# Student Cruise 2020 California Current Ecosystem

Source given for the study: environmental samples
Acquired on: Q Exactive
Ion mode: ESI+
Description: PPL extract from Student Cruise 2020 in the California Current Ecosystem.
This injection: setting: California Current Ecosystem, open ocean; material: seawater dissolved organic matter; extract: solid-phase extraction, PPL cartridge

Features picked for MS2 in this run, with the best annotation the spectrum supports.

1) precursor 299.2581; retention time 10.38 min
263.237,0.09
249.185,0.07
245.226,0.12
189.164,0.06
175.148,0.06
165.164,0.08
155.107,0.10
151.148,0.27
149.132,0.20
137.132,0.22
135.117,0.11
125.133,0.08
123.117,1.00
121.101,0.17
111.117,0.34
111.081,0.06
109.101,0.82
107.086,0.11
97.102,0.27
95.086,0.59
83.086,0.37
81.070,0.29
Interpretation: Fragments: 109.101 C8H13+, 95.086 C7H11+. Ion formula C18H35O3+; adduct and structure open.

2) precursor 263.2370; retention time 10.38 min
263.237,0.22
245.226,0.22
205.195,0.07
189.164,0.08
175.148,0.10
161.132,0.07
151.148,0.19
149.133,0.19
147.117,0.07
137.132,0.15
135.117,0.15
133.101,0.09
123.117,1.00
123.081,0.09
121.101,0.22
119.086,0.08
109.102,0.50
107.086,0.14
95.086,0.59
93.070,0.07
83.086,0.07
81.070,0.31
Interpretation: Peaks explained: 245.226 C18H29+, 151.148 C11H19+, 149.133 C11H17+, 109.102 C8H13+, 95.086 C7H11+, 81.070 C6H9+. Ion formula C18H31O+; adduct and structure open.

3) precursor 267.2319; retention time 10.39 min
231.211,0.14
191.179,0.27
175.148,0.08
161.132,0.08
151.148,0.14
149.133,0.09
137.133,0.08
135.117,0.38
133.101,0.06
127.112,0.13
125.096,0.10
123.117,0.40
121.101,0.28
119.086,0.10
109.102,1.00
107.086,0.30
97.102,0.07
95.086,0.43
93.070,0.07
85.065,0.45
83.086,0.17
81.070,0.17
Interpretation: Fragments: 109.102 C8H13+, 107.086 C8H11+, 95.086 C7H11+, 85.065 C5H9O+. Likely formula C17H30O2 ([M+H]+, ion C17H31O2+).

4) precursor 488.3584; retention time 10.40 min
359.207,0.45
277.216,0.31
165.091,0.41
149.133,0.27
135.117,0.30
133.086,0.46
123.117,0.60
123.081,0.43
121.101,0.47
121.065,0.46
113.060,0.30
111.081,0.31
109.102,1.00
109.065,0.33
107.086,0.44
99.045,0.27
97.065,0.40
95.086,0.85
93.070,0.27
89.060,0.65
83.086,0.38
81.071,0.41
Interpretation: Assigned ions: 359.207 C18H31O7+, 165.091 C10H13O2+, 121.065 C8H9O+, 109.102 C8H13+, 107.086 C8H11+, 95.086 C7H11+. Best ion formula, uncertain: C26H50NO7+.

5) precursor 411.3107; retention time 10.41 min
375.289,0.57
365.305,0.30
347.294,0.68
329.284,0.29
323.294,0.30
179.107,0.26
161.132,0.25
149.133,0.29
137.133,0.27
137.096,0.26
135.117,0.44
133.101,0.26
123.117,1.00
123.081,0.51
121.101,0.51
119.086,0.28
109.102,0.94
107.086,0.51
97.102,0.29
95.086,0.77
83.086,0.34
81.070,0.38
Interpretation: Assigned ions: 375.289 C24H39O3+, 347.294 C23H39O2+, 109.102 C8H13+, 95.086 C7H11+. Likely formula C24H42O5 ([M+H]+, ion C24H43O5+).

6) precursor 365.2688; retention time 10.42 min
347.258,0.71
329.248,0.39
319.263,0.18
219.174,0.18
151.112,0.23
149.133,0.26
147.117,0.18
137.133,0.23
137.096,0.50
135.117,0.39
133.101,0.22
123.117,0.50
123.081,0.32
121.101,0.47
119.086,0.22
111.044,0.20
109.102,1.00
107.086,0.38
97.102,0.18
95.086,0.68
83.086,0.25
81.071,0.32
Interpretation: Assigned ions: 347.258 C22H35O3+, 329.248 C22H33O2+, 109.102 C8H13+, 95.086 C7H11+. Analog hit: bempedoic acid | CC(C)(CCCCCC(O)CCCCCC(C)(C)C(=O)O)C(=O)O | [M+H-2H2O]+ | delta +56.0262 | +C3H4O. That gives C22H37O4+. The formula is firmer than the structure.

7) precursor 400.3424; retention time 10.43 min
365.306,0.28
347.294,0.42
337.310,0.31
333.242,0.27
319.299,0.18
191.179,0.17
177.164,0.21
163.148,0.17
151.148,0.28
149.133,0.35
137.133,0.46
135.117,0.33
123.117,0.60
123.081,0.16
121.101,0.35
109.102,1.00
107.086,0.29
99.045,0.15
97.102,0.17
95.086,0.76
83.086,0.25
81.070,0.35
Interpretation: Peaks explained: 137.133 C10H17+, 109.102 C8H13+, 95.086 C7H11+. Likely formula C23H42O4 ([M+NH4]+, ion C23H46NO4+).

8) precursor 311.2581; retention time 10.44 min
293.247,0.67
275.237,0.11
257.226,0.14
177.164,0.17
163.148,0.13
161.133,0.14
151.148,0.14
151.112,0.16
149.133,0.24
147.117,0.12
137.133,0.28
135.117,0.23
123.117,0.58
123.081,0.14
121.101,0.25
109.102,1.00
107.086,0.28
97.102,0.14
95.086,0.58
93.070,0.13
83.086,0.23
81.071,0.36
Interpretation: Main product ions: 293.247 C19H33O2+, 109.102 C8H13+. Level 3: related to FA 20:2, with +O -CH2 (+1.9793 Da). So [M+H]+ of C19H34O3. The scaffold is a hypothesis.

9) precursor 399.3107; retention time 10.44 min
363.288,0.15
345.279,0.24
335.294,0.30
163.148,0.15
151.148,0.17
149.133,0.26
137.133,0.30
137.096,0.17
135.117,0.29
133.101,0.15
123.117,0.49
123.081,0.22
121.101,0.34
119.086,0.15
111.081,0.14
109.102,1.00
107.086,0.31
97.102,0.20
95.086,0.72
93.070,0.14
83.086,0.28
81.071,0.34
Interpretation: Peaks explained: 109.102 C8H13+, 95.086 C7H11+. Likely formula C23H42O5 ([M+H]+, ion C23H43O5+).

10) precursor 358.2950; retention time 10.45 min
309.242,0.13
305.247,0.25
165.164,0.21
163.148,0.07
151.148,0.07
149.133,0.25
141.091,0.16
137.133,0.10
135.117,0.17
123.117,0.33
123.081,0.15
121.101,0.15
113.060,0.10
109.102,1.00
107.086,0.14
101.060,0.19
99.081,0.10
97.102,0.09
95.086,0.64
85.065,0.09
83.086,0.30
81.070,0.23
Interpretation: Fragments: 109.102 C8H13+, 95.086 C7H11+. Likely formula C20H36O4 ([M+NH4]+, ion C20H40NO4+).

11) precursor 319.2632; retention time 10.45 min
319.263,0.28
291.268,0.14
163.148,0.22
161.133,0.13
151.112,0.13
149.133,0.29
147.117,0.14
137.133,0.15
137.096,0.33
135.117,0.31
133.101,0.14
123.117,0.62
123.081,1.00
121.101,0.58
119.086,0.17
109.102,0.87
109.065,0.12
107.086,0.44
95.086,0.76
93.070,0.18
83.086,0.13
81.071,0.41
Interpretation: Fragment formulas: 109.102 C8H13+, 107.086 C8H11+, 95.086 C7H11+, 81.071 C6H9+. Ion formula C21H35O2+; adduct and structure open. Co-elutes with 6, which gives this ion as a fragment: possibly formed in the source.

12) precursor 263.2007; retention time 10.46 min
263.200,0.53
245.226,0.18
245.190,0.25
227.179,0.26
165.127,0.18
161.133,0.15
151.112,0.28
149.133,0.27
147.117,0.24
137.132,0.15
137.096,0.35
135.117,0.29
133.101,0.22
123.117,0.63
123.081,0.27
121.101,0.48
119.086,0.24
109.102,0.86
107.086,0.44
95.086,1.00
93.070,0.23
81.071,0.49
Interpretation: Fragment formulas: 109.102 C8H13+, 95.086 C7H11+, 81.071 C6H9+. Ion formula C17H27O2+; adduct and structure open.

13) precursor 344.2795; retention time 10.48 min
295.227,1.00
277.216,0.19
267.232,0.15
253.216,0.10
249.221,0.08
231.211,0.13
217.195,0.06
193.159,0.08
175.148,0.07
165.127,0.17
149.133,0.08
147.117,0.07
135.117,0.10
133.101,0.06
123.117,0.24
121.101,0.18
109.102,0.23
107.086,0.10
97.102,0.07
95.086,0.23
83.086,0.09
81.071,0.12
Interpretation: Main product ions: 295.227 C18H31O3+, 109.102 C8H13+, 95.086 C7H11+. Likely formula C19H34O4 ([M+NH4]+, ion C19H38NO4+).

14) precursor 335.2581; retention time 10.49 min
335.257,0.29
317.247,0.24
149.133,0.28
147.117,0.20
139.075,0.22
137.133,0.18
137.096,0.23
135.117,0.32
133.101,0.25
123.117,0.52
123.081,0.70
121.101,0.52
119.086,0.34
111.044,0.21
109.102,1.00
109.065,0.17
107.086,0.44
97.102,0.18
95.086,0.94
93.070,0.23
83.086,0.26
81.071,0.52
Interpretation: Main product ions: 109.102 C8H13+, 95.086 C7H11+. Ion formula C21H35O3+; adduct and structure open.

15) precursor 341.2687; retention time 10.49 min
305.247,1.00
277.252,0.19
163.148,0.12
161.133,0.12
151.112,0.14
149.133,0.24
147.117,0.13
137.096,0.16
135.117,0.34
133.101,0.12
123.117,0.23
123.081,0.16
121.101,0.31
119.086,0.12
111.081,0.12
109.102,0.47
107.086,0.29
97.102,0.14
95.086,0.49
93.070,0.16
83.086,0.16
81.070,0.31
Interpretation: Main product ions: 305.247 C20H33O2+, 149.133 C11H17+, 109.102 C8H13+, 107.086 C8H11+, 95.086 C7H11+, 81.070 C6H9+. Ion formula C20H37O4+; adduct and structure open.

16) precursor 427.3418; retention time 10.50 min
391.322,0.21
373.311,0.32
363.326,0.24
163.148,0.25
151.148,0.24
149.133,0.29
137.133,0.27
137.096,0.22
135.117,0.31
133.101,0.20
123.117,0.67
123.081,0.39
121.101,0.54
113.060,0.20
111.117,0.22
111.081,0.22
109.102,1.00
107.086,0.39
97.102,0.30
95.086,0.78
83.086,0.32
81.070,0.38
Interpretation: Assigned ions: 109.102 C8H13+, 107.086 C8H11+, 95.086 C7H11+, 81.070 C6H9+. Likely formula C25H46O5 ([M+H]+, ion C25H47O5+).

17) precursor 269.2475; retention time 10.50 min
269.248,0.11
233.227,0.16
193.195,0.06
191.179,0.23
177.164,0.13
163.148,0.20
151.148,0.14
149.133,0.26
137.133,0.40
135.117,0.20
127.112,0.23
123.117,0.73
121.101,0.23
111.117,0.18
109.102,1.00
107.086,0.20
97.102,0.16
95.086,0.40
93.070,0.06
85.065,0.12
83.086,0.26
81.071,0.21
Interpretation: Main product ions: 191.179 C14H23+, 137.133 C10H17+, 127.112 C8H15O+, 109.102 C8H13+, 95.086 C7H11+, 83.086 C6H11+. Likely formula C17H32O2 ([M+H]+, ion C17H33O2+).

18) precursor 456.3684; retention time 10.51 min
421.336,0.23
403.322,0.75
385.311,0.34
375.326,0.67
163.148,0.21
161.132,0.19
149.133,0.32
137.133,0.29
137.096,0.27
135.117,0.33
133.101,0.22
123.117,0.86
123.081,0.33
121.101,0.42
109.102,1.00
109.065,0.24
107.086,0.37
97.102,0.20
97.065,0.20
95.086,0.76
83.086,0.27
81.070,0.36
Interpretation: Ion formula C26H50NO5+; adduct and structure open.

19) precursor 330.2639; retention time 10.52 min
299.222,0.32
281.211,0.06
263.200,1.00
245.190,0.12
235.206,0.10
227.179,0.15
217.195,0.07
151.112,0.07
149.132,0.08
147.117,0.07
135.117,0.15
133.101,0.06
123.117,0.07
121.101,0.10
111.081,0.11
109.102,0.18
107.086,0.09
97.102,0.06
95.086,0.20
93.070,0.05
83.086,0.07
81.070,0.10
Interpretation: Main product ions: 299.222 C17H31O4+, 263.200 C17H27O2+, 245.190 C17H25O+, 227.179 C17H23+, 109.102 C8H13+, 95.086 C7H11+. Likely formula C18H32O4 ([M+NH4]+, ion C18H36NO4+).

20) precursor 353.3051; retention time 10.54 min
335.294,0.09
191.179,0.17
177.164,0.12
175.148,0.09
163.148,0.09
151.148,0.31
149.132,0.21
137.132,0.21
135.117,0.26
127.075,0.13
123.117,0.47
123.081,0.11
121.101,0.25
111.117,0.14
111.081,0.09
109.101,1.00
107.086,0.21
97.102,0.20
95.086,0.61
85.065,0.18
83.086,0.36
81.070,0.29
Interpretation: Main product ions: 109.101 C8H13+, 95.086 C7H11+, 83.086 C6H11+. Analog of FA 20:2; mass difference +44.0262, +C2H4O. Formula C22H40O3, [M+H]+. The scaffold is a hypothesis.

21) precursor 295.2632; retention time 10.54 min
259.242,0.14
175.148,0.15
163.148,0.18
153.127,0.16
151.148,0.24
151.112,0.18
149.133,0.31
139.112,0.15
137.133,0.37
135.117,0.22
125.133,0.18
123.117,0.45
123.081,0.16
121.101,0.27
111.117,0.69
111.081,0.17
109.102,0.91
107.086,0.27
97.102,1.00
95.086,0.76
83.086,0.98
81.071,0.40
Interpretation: Assigned ions: 111.117 C8H15+, 109.102 C8H13+, 97.102 C7H13+, 95.086 C7H11+, 83.086 C6H11+, 81.071 C6H9+. Ion formula C19H35O2+; adduct and structure open.

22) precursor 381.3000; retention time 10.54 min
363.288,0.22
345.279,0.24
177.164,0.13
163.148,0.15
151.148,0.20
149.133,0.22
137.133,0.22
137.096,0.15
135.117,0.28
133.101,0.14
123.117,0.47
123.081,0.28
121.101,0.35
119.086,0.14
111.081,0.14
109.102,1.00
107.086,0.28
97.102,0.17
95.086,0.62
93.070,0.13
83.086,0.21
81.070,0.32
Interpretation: Assigned ions: 149.133 C11H17+, 137.133 C10H17+, 109.102 C8H13+, 107.086 C8H11+, 95.086 C7H11+, 81.070 C6H9+. Ion formula C23H41O4+; adduct and structure open.

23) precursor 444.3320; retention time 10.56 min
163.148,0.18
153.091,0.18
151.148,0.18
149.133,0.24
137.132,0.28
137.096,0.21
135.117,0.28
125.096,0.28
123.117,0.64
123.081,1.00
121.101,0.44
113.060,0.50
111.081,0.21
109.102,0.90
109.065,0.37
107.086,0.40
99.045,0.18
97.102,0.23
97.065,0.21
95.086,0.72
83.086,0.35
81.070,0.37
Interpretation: Assigned ions: 113.060 C6H9O2+, 109.102 C8H13+, 95.086 C7H11+. Likely formula C24H42O6 ([M+NH4]+, ion C24H46NO6+).

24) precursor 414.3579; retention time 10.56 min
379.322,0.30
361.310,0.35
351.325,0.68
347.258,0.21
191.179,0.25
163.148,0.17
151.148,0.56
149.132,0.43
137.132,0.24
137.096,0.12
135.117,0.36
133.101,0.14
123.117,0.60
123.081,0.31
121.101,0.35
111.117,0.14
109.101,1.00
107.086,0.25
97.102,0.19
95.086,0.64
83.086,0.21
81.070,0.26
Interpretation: Assigned ions: 151.148 C11H19+, 149.132 C11H17+, 109.101 C8H13+, 95.086 C7H11+. Likely formula C24H44O4 ([M+NH4]+, ion C24H48NO4+).

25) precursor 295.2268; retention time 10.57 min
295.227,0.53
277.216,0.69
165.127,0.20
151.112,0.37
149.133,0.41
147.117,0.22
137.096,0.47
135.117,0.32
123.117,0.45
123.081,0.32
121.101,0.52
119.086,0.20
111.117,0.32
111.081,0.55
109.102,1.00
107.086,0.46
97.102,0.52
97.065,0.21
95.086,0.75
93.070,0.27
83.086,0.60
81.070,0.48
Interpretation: Assigned ions: 109.102 C8H13+, 95.086 C7H11+. Ion formula C18H31O3+; adduct and structure open.
